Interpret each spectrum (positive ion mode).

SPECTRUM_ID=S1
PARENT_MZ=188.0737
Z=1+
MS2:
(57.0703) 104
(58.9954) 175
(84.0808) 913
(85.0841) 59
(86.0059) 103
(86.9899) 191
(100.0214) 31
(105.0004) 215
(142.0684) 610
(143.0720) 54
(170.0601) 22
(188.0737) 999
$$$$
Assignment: Composition C8H14NO2S+; not identified further. Estimated probability 0.98. Observed at 90 s.
Peak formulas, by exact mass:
- 188.0737 C8H14NO2S+ precursor
- 142.0684 C7H12NS+ loss of CH2O2
- 105.0004 C3H5O2S+ loss of C5H9N
- 86.9899 C3H3OS+ loss of C5H11NO
- 86.0059 C3H4NS+ loss of C5H10O2
- 84.0808 C5H10N+ loss of C3H4O2S
- 58.9954 C2H3S+ loss of C6H11NO2
- 57.0703 C4H9+ loss of C4H5NO2S

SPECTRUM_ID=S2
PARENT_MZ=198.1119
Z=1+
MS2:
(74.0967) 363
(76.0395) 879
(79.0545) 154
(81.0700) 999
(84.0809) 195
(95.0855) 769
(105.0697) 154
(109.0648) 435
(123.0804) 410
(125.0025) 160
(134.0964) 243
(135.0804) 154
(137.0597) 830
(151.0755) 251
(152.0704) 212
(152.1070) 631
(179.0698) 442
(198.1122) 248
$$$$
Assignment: C10H16NO3+; most likely C10H15NO3 as [M+H]+. No structure assigned. Estimated probability 0.92. Observed at 85 s.
Peak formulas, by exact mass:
- 198.1122 C10H16NO3+ precursor
- 152.1070 C9H14NO+ loss of CH2O2
- 152.0704 C8H10NO2+ loss of C2H6O
- 151.0755 C9H11O2+ loss of CH5NO
- 137.0597 C8H9O2+ loss of C2H7NO
- 135.0804 C9H11O+ loss of CH5NO2
- 134.0964 C9H12N+ loss of CH2O2 + H2O
- 123.0804 C8H11O+ loss of C2H5NO2
- 109.0648 C7H9O+ loss of C3H7NO2
- 105.0697 C8H9+ loss of C2H7NO3
- 95.0855 C7H11+ loss of C3H5NO3
- 84.0809 C5H10N+ loss of C5H6O3
- 81.0700 C6H9+ loss of C4H7NO3
- 79.0545 C6H7+ loss of C4H9NO3
- 76.0395 C2H6NO2+ loss of C8H10O
- 74.0967 C4H12N+ loss of C6H4O3

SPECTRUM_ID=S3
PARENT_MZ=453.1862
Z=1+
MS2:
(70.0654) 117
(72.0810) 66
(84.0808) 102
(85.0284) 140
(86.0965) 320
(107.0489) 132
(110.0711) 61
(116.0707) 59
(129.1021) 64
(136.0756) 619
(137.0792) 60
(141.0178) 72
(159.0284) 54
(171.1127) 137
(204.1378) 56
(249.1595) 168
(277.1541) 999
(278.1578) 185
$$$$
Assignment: C21H29N2O9+; most likely C21H28N2O9 as [M+H]+. No structure assigned. Estimated probability 0.97. Observed at 83 s.
Peak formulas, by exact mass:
- 277.1541 C15H21N2O3+ loss of C6H8O6
- 249.1595 C14H21N2O2+
- 204.1378 C13H18NO+
- 171.1127 C8H15N2O2+
- 159.0284 C6H7O5+
- 141.0178 C6H5O4+
- 136.0756 C8H10NO+
- 129.1021 C6H13N2O+
- 116.0707 C5H10NO2+
- 107.0489 C7H7O+
- 86.0965 C5H12N+
- 85.0284 C4H5O2+
- 84.0808 C5H10N+
- 72.0810 C4H10N+
- 70.0654 C4H8N+
Chance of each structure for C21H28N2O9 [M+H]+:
- 0.16 CC(C)CC1NC(=O)C(Cc2ccc(OC3OC(C(=O)O)C(O)C(O)C3O)cc2)NC1=O (in silico)
- 0.05 CCC(C)C1NC(=O)C(Cc2ccc(OC3OC(C(=O)O)C(O)C(O)C3O)cc2)NC1=O (in silico)
- 0.79 something else

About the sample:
Species: Mus musculus
Acquired on: Q Exactive
Study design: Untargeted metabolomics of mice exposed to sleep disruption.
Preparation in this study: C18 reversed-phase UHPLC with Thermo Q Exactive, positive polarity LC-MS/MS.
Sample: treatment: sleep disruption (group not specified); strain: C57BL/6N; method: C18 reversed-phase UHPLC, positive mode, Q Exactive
Study: ONR MouseStudy
Repository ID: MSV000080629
